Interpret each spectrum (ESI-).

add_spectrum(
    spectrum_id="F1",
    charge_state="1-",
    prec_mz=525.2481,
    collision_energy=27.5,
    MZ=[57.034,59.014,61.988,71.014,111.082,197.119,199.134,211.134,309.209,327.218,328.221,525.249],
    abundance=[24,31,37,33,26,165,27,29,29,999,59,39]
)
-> C24H42ClO10-; most likely C24H42O10 as [M+Cl]-. No structure assigned.
Annotated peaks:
  197.119 C11H17O3-
  327.218 C18H31O5-
  525.249 C24H42ClO10- (precursor)

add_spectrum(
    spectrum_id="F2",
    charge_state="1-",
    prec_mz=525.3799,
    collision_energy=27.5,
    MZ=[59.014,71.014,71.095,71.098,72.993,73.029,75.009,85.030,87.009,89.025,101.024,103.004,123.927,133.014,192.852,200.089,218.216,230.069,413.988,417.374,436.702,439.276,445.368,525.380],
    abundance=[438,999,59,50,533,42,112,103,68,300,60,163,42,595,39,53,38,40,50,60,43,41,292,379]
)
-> C30H53O7-; most likely C30H54O7 as [M-H]-. No structure assigned.
Annotated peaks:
  59.014 C2H3O2-
  71.014 C3H3O2-
  72.993 C2HO3-
  73.029 C3H5O2-
  75.009 C2H3O3-
  85.030 C4H5O2-
  87.009 C3H3O3-
  89.025 C3H5O3-
  101.024 C4H5O3-
  103.004 C3H3O4-
  133.014 C4H5O5-
  417.374 C28H49O2-
  445.368 C29H49O3- (loss of CH4O4)
  525.380 C30H53O7- (precursor)

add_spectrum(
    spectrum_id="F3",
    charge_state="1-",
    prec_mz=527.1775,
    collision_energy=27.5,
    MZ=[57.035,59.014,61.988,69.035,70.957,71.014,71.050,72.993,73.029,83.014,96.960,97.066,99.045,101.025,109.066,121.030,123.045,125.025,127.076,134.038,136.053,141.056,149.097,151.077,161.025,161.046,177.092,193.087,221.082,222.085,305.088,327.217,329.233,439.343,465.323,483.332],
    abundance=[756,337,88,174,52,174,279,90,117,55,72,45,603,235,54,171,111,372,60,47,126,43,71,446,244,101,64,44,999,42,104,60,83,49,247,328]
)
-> Composition C24H31O13-; not identified further.
Annotated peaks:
  57.035 C3H5O-
  59.014 C2H3O2-
  69.035 C4H5O-
  71.014 C3H3O2-
  71.050 C4H7O-
  72.993 C2HO3-
  73.029 C3H5O2-
  83.014 C4H3O2-
  97.066 C6H9O-
  99.045 C5H7O2-
  101.025 C4H5O3-
  109.066 C7H9O-
  121.030 C7H5O2-
  123.045 C7H7O2-
  125.025 C6H5O3-
  127.076 C7H11O2-
  136.053 C8H8O2-•
  141.056 C7H9O3-
  149.097 C10H13O-
  151.077 C9H11O2-
  161.025 C9H5O3-
  161.046 C6H9O5-
  177.092 C11H13O2-
  193.087 C11H13O3-
  221.082 C12H13O4-
  305.088 C12H17O9-

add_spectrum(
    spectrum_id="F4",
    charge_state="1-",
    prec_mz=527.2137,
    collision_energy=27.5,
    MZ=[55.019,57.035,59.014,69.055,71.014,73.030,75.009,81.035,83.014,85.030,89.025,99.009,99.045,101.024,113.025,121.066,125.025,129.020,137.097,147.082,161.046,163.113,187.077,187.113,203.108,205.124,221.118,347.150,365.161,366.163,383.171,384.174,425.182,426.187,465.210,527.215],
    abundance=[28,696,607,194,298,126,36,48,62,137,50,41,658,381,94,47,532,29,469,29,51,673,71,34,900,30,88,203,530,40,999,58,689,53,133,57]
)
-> Composition C25H35O12-; not identified further.
Annotated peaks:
  57.035 C3H5O-
  59.014 C2H3O2-
  71.014 C3H3O2-
  73.030 C3H5O2-
  81.035 C5H5O-
  83.014 C4H3O2-
  85.030 C4H5O2-
  89.025 C3H5O3-
  99.009 C4H3O3-
  99.045 C5H7O2-
  101.024 C4H5O3-
  113.025 C5H5O3-
  121.066 C8H9O-
  125.025 C6H5O3-
  137.097 C9H13O-
  161.046 C6H9O5-
  163.113 C11H15O-
  187.077 C12H11O2-
  203.108 C13H15O2-
  347.150 C19H23O6-
  365.161 C19H25O7-
  383.171 C19H27O8-
  425.182 C21H29O9-
  527.215 C25H35O12- (precursor)

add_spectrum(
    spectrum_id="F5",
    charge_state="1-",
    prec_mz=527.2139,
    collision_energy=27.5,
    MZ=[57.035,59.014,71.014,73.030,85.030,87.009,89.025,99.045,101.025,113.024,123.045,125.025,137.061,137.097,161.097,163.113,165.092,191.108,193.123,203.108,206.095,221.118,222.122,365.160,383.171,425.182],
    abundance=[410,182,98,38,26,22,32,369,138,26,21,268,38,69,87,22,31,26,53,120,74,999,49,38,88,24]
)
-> C25H35O12-; most likely C25H36O12 as [M-H]-. No structure assigned.
Annotated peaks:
  57.035 C3H5O-
  59.014 C2H3O2-
  71.014 C3H3O2-
  99.045 C5H7O2-
  101.025 C4H5O3-
  125.025 C6H5O3-
  137.097 C9H13O-
  161.097 C11H13O-
  193.123 C12H17O2-
  203.108 C13H15O2-
  221.118 C13H17O3-
  383.171 C19H27O8-

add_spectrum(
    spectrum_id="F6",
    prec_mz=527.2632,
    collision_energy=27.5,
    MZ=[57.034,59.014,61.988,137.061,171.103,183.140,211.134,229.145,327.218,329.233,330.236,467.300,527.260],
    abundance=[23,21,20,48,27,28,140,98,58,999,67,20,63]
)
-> No annotation.

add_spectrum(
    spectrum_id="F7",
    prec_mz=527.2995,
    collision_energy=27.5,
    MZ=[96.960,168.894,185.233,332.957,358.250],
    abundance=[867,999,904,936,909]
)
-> Not annotated.

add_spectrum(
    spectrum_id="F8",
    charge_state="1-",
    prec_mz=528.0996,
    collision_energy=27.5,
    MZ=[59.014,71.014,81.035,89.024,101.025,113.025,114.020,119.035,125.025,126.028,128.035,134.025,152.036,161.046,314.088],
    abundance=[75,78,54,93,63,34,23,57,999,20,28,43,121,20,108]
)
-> Level 4: C21H23NO15 | [M-H]-.
Annotated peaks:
  59.014 C2H3O2-
  71.014 C3H3O2-
  81.035 C5H5O-
  89.024 C3H5O3-
  101.025 C4H5O3-
  119.035 C4H7O4-
  125.025 C6H5O3-
  134.025 C7H4NO2-
  152.036 C7H6NO3-
  314.088 C13H16NO8-

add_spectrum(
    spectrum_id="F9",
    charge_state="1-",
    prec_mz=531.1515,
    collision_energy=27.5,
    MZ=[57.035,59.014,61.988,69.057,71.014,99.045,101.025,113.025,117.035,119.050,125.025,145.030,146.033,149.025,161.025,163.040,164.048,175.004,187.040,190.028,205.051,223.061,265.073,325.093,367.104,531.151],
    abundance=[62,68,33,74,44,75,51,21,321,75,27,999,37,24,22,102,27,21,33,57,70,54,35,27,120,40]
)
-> C26H27O12-; most likely C26H28O12 as [M-H]-. No structure assigned.
Candidates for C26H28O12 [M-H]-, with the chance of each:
  COc1cc(C=CC(=O)OC2OC(CO)C(O)C(O)C2OC(=O)C=Cc2ccc(O)cc2)cc(OC)c1O (in silico) 0.06
  COc1cc(C=CC(=O)OCC2OC(OC(=O)C=Cc3ccc(O)cc3)C(O)C(O)C2O)cc(OC)c1O (in silico) 0.05
  COc1cc(C=CC(=O)OC2C(OC(=O)C=Cc3ccc(O)cc3)OC(CO)C(O)C2O)cc(OC)c1O (in silico) 0.04
  something else 0.85
Annotated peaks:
  57.035 C3H5O-
  59.014 C2H3O2-
  71.014 C3H3O2-
  99.045 C5H7O2-
  101.025 C4H5O3-
  117.035 C8H5O-
  119.050 C8H7O-
  145.030 C9H5O2-
  163.040 C9H7O3-
  205.051 C11H9O4-
  223.061 C11H11O5-
  367.104 C17H19O9-
  531.151 C26H27O12- (precursor)

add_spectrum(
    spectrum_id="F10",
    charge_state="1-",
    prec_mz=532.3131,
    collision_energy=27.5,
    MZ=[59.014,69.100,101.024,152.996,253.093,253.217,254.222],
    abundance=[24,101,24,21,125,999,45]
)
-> Level 4: C26H46NO10-.
Annotated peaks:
  253.093 C9H17O8-
  253.217 C16H29O2-

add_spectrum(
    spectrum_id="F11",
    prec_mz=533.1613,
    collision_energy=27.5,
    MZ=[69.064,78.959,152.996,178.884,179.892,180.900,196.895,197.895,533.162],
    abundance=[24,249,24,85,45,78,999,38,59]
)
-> Unassigned.

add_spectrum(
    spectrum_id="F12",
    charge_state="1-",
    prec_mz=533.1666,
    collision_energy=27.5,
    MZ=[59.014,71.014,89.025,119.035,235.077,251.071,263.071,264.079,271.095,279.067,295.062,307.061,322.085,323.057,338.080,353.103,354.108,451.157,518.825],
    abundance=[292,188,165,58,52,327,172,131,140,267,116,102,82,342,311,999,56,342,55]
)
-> C26H29O12-; most likely C26H30O12 as [M-H]-. No structure assigned.
Annotated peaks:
  59.014 C2H3O2-
  71.014 C3H3O2-
  89.025 C3H5O3-
  119.035 C4H7O4-
  235.077 C16H11O2-
  251.071 C16H11O3-
  279.067 C17H11O4-
  295.062 C17H11O5-
  307.061 C18H11O5-
  323.057 C18H11O6-
  338.080 C19H14O6-•
  353.103 C20H17O6-
